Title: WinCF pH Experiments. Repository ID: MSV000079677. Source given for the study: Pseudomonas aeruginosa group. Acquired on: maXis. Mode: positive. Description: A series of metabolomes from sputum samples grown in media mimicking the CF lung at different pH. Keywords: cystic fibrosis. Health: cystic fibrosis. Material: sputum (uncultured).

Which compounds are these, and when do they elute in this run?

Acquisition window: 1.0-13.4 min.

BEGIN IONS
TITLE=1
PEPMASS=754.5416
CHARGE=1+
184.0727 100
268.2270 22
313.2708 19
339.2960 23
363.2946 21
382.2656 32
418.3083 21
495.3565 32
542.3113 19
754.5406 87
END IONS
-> Lipid: PC 34:4 (C42H76NO8P, [M+H]+). RT 6.1 min.
Assigned peaks: 754.5406 C42H77NO8P+ (precursor); 495.3565 C29H52O4P+; 418.3083 C22H45NO4P+; 268.2270 C16H30NO2+

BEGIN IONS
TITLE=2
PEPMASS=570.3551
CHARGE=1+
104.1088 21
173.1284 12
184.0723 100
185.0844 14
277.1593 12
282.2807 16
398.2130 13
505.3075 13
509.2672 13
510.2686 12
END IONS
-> The ion is C30H53NO7P+. Class: Glycerophospholipids. RT 6.2 min.
Assigned peaks: 505.3075 C29H46O5P+ (CH7NO2 lost); 282.2807 C18H36NO+; 277.1593 C20H21O+; 185.0844 C12H11NO+•

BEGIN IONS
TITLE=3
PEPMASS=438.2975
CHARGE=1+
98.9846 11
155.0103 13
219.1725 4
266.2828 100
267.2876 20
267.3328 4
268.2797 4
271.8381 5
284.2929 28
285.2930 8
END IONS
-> Ion C21H45NO6P+, likely [M+H]+ of C21H44NO6P; structure open. Class: Glycerophospholipids. RT 6.3 min.
Assigned peaks: 284.2929 C18H38NO+; 266.2828 C18H36N+; 155.0103 C3H8O5P+; 98.9846 H4O4P+

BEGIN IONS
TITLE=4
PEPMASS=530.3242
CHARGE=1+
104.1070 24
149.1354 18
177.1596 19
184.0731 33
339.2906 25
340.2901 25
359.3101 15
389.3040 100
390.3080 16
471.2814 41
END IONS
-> The ion is C27H49NO7P+. Class: Glycerophospholipids. RT 6.4 min.
Assigned peaks: 389.3040 C25H41O3+; 339.2906 C21H39O3+; 104.1070 C5H14NO+

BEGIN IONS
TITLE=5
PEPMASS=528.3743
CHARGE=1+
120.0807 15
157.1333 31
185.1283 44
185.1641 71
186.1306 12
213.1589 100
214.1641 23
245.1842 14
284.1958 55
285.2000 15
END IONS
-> Ion C26H50N5O6+, likely [M+H]+ of C26H49N5O6; structure open. RT 3.9 min.
Assigned peaks: 284.1958 C14H26N3O3+; 213.1589 C11H21N2O2+; 185.1641 C10H21N2O+; 185.1283 C9H17N2O2+; 157.1333 C8H17N2O+; 120.0807 C8H10N+

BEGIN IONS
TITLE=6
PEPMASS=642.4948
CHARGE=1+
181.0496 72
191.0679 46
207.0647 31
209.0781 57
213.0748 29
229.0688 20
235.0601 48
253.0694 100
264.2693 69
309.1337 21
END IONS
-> Level 3: HexCer 18:1;O2/12:1 | C36H67NO8 | [M+H]+. Double-bond positions are not determined. RT 10.0 min.
Assigned peaks: 309.1337 C16H21O6+; 264.2693 C18H34N+; 253.0694 C12H13O6+; 235.0601 C12H11O5+; 213.0748 C10H13O5+; 207.0647 C11H11O4+; 181.0496 C9H9O4+

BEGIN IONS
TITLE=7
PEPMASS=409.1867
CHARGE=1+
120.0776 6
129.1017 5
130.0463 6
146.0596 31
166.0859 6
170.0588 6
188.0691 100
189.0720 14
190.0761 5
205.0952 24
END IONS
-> The ion is C22H25N4O4+. RT 1.5 min.
Assigned peaks: 166.0859 C9H12NO2+; 146.0596 C9H8NO+; 129.1017 C6H13N2O+
Structure candidates, most likely first: Tryptophan, NC(Cc1c[nH]c2ccccc12)C(=O)O as [2M+H]+ 0.30; NCC(=O)NC(Cc1ccccc1)C(=O)NC(Cc1c[nH]c2ccccc12)C(=O)O as [M+H]+ 0.06; not listed 0.64

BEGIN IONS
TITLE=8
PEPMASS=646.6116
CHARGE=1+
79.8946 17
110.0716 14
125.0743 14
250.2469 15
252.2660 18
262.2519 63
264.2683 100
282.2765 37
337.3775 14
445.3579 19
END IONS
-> [M+H]+ of Cer 42:3;O2, C42H79NO3 (rule-based lipid annotation). Sum composition; the individual chains are not resolved. RT 9.9 min.
Assigned peaks: 264.2683 C18H34N+; 262.2519 C18H32N+

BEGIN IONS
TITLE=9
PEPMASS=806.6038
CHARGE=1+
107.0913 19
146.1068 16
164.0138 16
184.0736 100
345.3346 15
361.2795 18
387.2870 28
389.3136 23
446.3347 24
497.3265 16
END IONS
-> Precursor ion composition C47H85NO7P+; no structure assigned. RT 10.6 min.
Assigned peaks: 497.3265 C27H48NO5P+•; 387.2870 C25H39O3+; 345.3346 C21H45O3+

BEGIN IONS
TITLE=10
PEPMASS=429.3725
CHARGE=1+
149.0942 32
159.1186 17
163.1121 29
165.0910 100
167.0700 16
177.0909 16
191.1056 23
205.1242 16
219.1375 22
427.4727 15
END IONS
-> The ion is C29H49O2+. RT 10.0 min.
Assigned peaks: 219.1375 C14H19O2+; 191.1056 C12H15O2+; 177.0909 C11H13O2+; 165.0910 C10H13O2+; 163.1121 C11H15O+
